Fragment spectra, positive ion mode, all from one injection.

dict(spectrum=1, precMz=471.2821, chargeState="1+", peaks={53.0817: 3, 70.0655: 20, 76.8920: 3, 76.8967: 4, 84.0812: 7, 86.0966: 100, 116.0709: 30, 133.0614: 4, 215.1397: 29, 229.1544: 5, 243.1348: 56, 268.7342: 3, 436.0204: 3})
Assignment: Ion C22H39N4O7+, likely [M+H]+ of C22H38N4O7; structure open. It comes off at 3.0 min.
Peak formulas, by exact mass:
  70.0655 C4H8N+
  84.0812 C5H10N+
  86.0966 C5H12N+
  116.0709 C5H10NO2+
  215.1397 C10H19N2O3+
  229.1544 C11H21N2O3+
  243.1348 C11H19N2O4+

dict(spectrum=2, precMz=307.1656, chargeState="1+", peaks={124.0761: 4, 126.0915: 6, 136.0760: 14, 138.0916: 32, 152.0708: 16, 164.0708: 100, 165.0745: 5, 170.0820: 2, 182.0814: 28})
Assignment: The ion is C16H23N2O4+. It comes off at 3.0 min.
Peak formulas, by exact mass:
  126.0915 C7H12NO+
  136.0760 C8H10NO+
  138.0916 C8H12NO+
  152.0708 C8H10NO2+
  164.0708 C9H10NO2+
  182.0814 C9H12NO3+

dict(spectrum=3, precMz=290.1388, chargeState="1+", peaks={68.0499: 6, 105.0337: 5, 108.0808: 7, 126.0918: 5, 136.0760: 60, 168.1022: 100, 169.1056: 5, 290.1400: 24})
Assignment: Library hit: Norcocaine; C16H19NO4; [M+H]+; c1ccc(C(=O)OC2CC3CCC(N3)C2C(=O)OC)cc1. It comes off at 3.1 min.
Peak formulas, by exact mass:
  68.0499 C4H6N+
  105.0337 C7H5O+ benzoyl
  108.0808 C7H10N+
  136.0760 C8H10NO+
  168.1022 C9H14NO2+ (piece *C1CC2CCC(N2)C1C(=O)OC)
  290.1400 C16H20NO4+ precursor

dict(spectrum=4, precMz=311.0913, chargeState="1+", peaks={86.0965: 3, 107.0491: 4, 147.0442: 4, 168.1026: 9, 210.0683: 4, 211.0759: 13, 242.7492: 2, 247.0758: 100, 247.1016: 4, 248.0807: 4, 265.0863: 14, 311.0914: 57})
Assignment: Ion C18H15O5+, likely [M+H]+ of C18H14O5; structure open. It comes off at 3.2 min.
Peak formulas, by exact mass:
  147.0442 C9H7O2+
  211.0759 C14H11O2+
  247.0758 C17H11O2+ loss of CH2O2 + H2O
  265.0863 C17H13O3+ loss of CH2O2
  311.0914 C18H15O5+ precursor

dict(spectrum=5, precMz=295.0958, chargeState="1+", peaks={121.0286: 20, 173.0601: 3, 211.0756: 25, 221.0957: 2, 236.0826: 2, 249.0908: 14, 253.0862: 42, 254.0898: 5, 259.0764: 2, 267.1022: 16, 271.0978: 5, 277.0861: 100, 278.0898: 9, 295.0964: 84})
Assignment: The ion is C18H15O4+. It comes off at 3.2 min.
Peak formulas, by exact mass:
  121.0286 C7H5O2+
  211.0756 C14H11O2+ loss of C4H4O2
  249.0908 C17H13O2+ loss of CH2O2
  253.0862 C16H13O3+ loss of C2H2O
  267.1022 C17H15O3+ loss of CO
  277.0861 C18H13O3+ loss of H2O
  295.0964 C18H15O4+ precursor

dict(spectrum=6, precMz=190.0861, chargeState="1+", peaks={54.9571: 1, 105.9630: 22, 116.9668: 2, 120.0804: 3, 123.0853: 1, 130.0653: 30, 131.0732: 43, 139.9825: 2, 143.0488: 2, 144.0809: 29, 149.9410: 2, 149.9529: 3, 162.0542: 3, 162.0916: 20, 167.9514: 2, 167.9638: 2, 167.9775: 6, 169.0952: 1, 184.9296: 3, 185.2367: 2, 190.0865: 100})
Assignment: Ion C11H12NO2+, likely [M+H]+ of C11H11NO2; structure open. It comes off at 3.2 min.
Ranked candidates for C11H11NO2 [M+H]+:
  Cn1cc(C=O)c2cccc(CO)c21 (in silico), p=15%
  not listed, p=85%
Peak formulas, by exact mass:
  120.0804 C8H10N+ loss of C3H2O2
  130.0653 C9H8N+ loss of C2H4O2
  131.0732 C9H9N+•
  144.0809 C10H10N+ loss of CH2O2
  162.0916 C10H12NO+ loss of CO
  190.0865 C11H12NO2+ precursor

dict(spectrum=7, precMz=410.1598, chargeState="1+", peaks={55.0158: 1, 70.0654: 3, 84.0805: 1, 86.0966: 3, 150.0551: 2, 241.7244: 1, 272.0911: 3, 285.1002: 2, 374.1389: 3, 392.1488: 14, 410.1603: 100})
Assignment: Ion formula probably C23H24NO6+. It comes off at 3.2 min.
Peak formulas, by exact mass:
  70.0654 C4H8N+
  84.0805 C5H10N+
  86.0966 C5H12N+
  150.0551 C8H8NO2+
  272.0911 C15H14NO4+
  285.1002 C16H15NO4+•
  374.1389 C23H20NO4+ loss of 2 H2O
  392.1488 C23H22NO5+ loss of H2O
  410.1603 C23H24NO6+ precursor

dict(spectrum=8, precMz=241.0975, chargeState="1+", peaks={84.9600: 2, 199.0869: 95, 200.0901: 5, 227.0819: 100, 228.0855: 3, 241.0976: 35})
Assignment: Ion C14H13N2O2+, likely [M+H]+ of C14H12N2O2; structure open. It comes off at 3.3 min.
Ranked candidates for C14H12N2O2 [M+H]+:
  COC(=O)c1cc2c([nH]c3ccccc32)c(C)n1, p=16%
  not listed, p=84%
Peak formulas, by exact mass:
  199.0869 C12H11N2O+ loss of C2H2O
  227.0819 C13H11N2O2+ loss of CH2
  241.0976 C14H13N2O2+ precursor

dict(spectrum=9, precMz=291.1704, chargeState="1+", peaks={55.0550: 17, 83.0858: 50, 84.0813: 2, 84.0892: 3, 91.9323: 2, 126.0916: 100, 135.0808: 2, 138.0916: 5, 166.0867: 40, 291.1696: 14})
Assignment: Ion formula probably C16H23N2O3+. It comes off at 3.3 min.
Peak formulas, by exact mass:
  55.0550 C4H7+
  83.0858 C6H11+
  126.0916 C7H12NO+
  138.0916 C8H12NO+
  166.0867 C9H12NO2+
  291.1696 C16H23N2O3+ precursor

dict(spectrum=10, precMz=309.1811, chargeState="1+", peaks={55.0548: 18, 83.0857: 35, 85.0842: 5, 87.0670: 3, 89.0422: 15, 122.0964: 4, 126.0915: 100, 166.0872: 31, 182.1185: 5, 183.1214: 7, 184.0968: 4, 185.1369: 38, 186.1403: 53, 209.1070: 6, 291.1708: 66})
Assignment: Formula only (level 4): C16H24N2O4, [M+H]+. It comes off at 3.3 min.
Peak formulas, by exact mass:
  55.0548 C4H7+
  83.0857 C6H11+
  126.0915 C7H12NO+
  166.0872 C9H12NO2+
  182.1185 C10H16NO2+
  184.0968 C9H14NO3+
  186.1403 C14H18+•
  209.1070 C14H13N2+
  291.1708 C16H23N2O3+ loss of H2O

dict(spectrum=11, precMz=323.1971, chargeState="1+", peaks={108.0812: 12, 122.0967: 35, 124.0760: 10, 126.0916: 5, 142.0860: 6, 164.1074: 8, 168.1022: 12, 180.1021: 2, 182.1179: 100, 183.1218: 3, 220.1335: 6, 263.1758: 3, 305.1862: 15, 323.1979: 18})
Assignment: Ion formula probably C17H27N2O4+. It comes off at 3.3 min.
Peak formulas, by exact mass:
  108.0812 C7H10N+
  122.0967 C8H12N+
  124.0760 C7H10NO+
  126.0916 C7H12NO+
  142.0860 C7H12NO2+
  164.1074 C10H14NO+
  168.1022 C9H14NO2+
  182.1179 C10H16NO2+
  220.1335 C13H18NO2+
  305.1862 C17H25N2O3+ loss of H2O
  323.1979 C17H27N2O4+ precursor

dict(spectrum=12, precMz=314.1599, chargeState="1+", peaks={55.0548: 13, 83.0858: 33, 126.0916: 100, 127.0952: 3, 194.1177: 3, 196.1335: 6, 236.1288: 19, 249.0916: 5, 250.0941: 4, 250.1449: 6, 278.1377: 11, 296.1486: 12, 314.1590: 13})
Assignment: The ion is C15H24NO6+. Likely class: Carboxylic acids and derivatives. It comes off at 3.3 min.
Peak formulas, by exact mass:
  55.0548 C4H7+
  83.0858 C6H11+
  126.0916 C7H12NO+
  196.1335 C11H18NO2+
  236.1288 C13H18NO3+ loss of C2H6O3
  250.1449 C14H20NO3+ loss of CH2O2 + H2O
  296.1486 C15H22NO5+ loss of H2O
  314.1590 C15H24NO6+ precursor

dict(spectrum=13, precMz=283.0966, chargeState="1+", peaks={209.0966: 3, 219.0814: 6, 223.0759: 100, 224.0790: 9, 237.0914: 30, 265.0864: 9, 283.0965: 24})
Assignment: The ion is C17H15O4+. It comes off at 3.3 min.
Peak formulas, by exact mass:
  219.0814 C16H11O+ loss of CH2O2 + H2O
  223.0759 C15H11O2+ loss of C2H4O2
  237.0914 C16H13O2+ loss of CH2O2
  265.0864 C17H13O3+ loss of H2O
  283.0965 C17H15O4+ precursor

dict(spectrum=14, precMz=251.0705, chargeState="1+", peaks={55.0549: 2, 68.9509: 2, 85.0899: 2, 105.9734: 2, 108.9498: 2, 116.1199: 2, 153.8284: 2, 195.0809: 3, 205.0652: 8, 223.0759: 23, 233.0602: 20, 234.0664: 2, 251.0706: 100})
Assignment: The ion is C16H11O3+. It comes off at 3.3 min.
Peak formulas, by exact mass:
  195.0809 C14H11O+ loss of C2O2
  205.0652 C15H9O+ loss of CH2O2
  223.0759 C15H11O2+ loss of CO
  233.0602 C16H9O2+ loss of H2O
  251.0706 C16H11O3+ precursor

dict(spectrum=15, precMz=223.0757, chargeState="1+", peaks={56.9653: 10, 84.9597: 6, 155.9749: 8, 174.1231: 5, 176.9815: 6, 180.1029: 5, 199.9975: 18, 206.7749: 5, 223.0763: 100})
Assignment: Not annotated. It comes off at 3.3 min.

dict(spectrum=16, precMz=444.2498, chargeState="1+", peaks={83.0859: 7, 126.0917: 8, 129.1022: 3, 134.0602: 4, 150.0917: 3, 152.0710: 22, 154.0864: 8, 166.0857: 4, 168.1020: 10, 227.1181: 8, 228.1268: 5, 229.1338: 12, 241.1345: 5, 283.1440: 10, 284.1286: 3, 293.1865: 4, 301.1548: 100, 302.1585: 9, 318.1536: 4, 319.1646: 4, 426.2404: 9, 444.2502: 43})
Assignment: Ion C24H34N3O5+, likely [M+H]+ of C24H33N3O5; structure open. Likely class: Tetrapyrroles and derivatives. It comes off at 3.4 min.
Peak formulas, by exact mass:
  83.0859 C6H11+
  126.0917 C7H12NO+
  152.0710 C8H10NO2+
  154.0864 C8H12NO2+
  166.0857 C9H12NO2+
  168.1020 C9H14NO2+
  227.1181 C14H15N2O+
  229.1338 C14H17N2O+
  241.1345 C15H17N2O+
  283.1440 C17H19N2O2+
  293.1865 C16H25N2O3+
  301.1548 C17H21N2O3+
  319.1646 C17H23N2O4+
  426.2404 C24H32N3O4+ loss of H2O
  444.2502 C24H34N3O5+ precursor

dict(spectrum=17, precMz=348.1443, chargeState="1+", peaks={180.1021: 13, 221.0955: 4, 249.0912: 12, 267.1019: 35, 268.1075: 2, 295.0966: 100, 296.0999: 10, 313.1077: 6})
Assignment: The ion is C18H22NO6+. It comes off at 3.4 min.
Peak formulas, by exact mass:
  180.1021 C10H14NO2+
  249.0912 C17H13O2+ loss of CH9NO4
  267.1019 C17H15O3+ loss of CH7NO3
  295.0966 C18H15O4+ loss of 2 H2O + NH3
  313.1077 C18H17O5+ loss of H2O + NH3

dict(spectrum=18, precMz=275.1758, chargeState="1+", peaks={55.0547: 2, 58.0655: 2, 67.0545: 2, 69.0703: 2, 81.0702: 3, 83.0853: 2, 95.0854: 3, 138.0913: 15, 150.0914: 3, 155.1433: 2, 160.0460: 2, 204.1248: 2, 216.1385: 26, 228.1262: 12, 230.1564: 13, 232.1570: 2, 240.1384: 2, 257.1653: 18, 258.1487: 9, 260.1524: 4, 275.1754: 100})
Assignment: The ion is C16H23N2O2+. It comes off at 3.5 min.
Peak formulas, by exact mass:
  55.0547 C4H7+
  58.0655 C3H8N+
  67.0545 C5H7+
  69.0703 C5H9+
  81.0702 C6H9+
  83.0853 C6H11+
  95.0854 C7H11+
  138.0913 C8H12NO+
  150.0914 C9H12NO+
  155.1433 C10H19O+
  216.1385 C14H18NO+ loss of C2H5NO
  228.1262 C14H16N2O+•
  240.1384 C16H18NO+ loss of H2O + NH3
  257.1653 C16H21N2O+ loss of H2O
  258.1487 C16H20NO2+ loss of NH3
  260.1524 C15H20N2O2+•
  275.1754 C16H23N2O2+ precursor

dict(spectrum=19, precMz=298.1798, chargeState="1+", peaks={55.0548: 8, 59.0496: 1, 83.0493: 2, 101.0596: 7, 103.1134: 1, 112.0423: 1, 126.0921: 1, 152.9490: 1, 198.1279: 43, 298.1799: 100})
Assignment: The ion is C19H24NO2+. It comes off at 3.5 min.
Peak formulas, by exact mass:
  55.0548 C4H7+
  83.0493 C5H7O+
  101.0596 C5H9O2+
  198.1279 C14H16N+
  298.1799 C19H24NO2+ precursor

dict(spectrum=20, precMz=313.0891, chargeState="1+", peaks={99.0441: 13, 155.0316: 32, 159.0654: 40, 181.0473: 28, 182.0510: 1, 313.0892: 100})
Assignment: Ion C12H18NaO8+, likely [M+Na]+ of C12H18O8; structure open. It comes off at 3.6 min.
Ranked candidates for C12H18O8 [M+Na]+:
  COC(=O)CCC(=O)OCCOC(=O)CCC(=O)OC, p=17%
  2-(2-acetyloxypropanoyloxy)ethyl 2-acetyloxypropanoate, CC(=O)OC(C)C(=O)OCCOC(=O)C(C)OC(C)=O, p=11%
  2,3-diacetyloxypropyl 2-acetyloxypropanoate, CC(=O)OCC(COC(=O)C(C)OC(C)=O)OC(C)=O, p=10%
  2-(3-acetyloxypropanoyloxy)ethyl 3-acetyloxypropanoate, CC(=O)OCCC(=O)OCCOC(=O)CCOC(C)=O, p=9%
  not listed, p=53%
Peak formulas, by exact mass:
  99.0441 C5H7O2+
  155.0316 C5H8NaO4+
  159.0654 C7H11O4+
  181.0473 C7H10NaO4+
  313.0892 C12H18NaO8+ precursor

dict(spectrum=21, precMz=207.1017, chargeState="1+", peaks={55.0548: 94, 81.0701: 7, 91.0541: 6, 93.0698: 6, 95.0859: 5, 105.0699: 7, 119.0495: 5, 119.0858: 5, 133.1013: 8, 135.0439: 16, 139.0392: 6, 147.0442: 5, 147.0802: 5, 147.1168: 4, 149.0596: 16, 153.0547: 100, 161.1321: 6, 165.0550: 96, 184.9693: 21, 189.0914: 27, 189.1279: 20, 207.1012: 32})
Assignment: The ion is C12H15O3+. It comes off at 3.6 min.
Peak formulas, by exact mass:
  55.0548 C4H7+
  81.0701 C6H9+
  91.0541 C7H7+
  93.0698 C7H9+
  95.0859 C7H11+
  105.0699 C8H9+
  119.0495 C8H7O+ loss of C4H8O2
  119.0858 C9H11+ loss of C3H4O3
  133.1013 C10H13+ loss of C2H2O3
  135.0439 C8H7O2+ loss of C4H8O
  139.0392 C7H7O3+ loss of C5H8
  147.0442 C9H7O2+ loss of C3H8O
  147.0802 C10H11O+ loss of C2H4O2
  149.0596 C9H9O2+ loss of C3H6O
  153.0547 C8H9O3+ loss of C4H6
  165.0550 C9H9O3+ loss of C3H6
  189.0914 C12H13O2+ loss of H2O
  207.1012 C12H15O3+ precursor

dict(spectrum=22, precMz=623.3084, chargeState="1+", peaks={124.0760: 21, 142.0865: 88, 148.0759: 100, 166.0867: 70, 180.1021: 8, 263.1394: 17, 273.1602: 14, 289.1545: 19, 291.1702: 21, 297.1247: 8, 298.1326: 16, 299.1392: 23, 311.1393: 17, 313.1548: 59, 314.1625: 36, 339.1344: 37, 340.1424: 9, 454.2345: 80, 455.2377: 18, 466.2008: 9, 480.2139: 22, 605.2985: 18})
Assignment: Ion C33H43N4O8+, likely [M+H]+ of C33H42N4O8; structure open. It comes off at 3.6 min.
Peak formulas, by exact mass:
  124.0760 C7H10NO+
  142.0865 C7H12NO2+
  148.0759 C9H10NO+
  166.0867 C9H12NO2+
  180.1021 C10H14NO2+
  263.1394 C14H19N2O3+
  273.1602 C16H21N2O2+
  289.1545 C16H21N2O3+
  291.1702 C16H23N2O3+
  297.1247 C17H17N2O3+
  298.1326 C17H18N2O3+•
  299.1392 C17H19N2O3+
  311.1393 C18H19N2O3+
  313.1548 C18H21N2O3+
  314.1625 C18H22N2O3+•
  339.1344 C19H19N2O4+
  454.2345 C25H32N3O5+
  466.2008 C30H28NO4+
  480.2139 C26H30N3O6+
  605.2985 C33H41N4O7+ loss of H2O

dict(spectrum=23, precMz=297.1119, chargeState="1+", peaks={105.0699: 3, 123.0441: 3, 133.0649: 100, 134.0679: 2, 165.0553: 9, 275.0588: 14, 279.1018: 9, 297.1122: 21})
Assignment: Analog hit: Enterolactone | O=C1OCC(Cc2cccc(O)c2)C1Cc1cccc(O)c1 | [M+H-H2O]+ | delta +15.9949 | +O. That gives C18H17O4+. Reads as an extra oxygen (hydroxylated or oxidized form). Treat the relationship as a lead only. It comes off at 3.6 min.
Peak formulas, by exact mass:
  105.0699 C8H9+
  123.0441 C7H7O2+
  133.0649 C9H9O+
  165.0553 C9H9O3+
  279.1018 C18H15O3+ loss of H2O
  297.1122 C18H17O4+ precursor

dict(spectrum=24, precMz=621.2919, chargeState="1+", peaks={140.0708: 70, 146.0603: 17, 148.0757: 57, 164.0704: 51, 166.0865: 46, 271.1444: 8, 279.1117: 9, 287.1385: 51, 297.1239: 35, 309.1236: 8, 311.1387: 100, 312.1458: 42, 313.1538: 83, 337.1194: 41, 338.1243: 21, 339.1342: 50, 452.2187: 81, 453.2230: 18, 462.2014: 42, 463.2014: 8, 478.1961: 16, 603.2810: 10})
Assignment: Ion C33H41N4O8+, likely [M+H]+ of C33H40N4O8; structure open. It comes off at 3.6 min.
Peak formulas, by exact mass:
  140.0708 C7H10NO2+
  146.0603 C9H8NO+
  148.0757 C9H10NO+
  164.0704 C9H10NO2+
  166.0865 C9H12NO2+
  271.1444 C16H19N2O2+
  287.1385 C16H19N2O3+
  297.1239 C17H17N2O3+
  309.1236 C18H17N2O3+
  311.1387 C18H19N2O3+
  312.1458 C15H22NO6+
  313.1538 C18H21N2O3+
  337.1194 C19H17N2O4+
  338.1243 C16H20NO7+
  339.1342 C19H19N2O4+
  452.2187 C25H30N3O5+
  462.2014 C26H28N3O5+
  463.2014 C30H27N2O3+
  478.1961 C26H28N3O6+
  603.2810 C33H39N4O7+ loss of H2O

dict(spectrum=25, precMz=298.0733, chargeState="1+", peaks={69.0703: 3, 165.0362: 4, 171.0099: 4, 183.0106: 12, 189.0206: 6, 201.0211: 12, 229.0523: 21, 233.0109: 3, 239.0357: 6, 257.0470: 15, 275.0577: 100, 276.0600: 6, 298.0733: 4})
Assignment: No annotation. It comes off at 3.7 min.

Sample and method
Sample origin: Homo sapiens
MS platform: Q Exactive
Preparation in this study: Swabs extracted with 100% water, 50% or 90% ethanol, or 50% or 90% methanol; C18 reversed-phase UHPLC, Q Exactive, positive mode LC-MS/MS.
Method: C18 RP-UHPLC Q Exactive positive
Material: feces
Project: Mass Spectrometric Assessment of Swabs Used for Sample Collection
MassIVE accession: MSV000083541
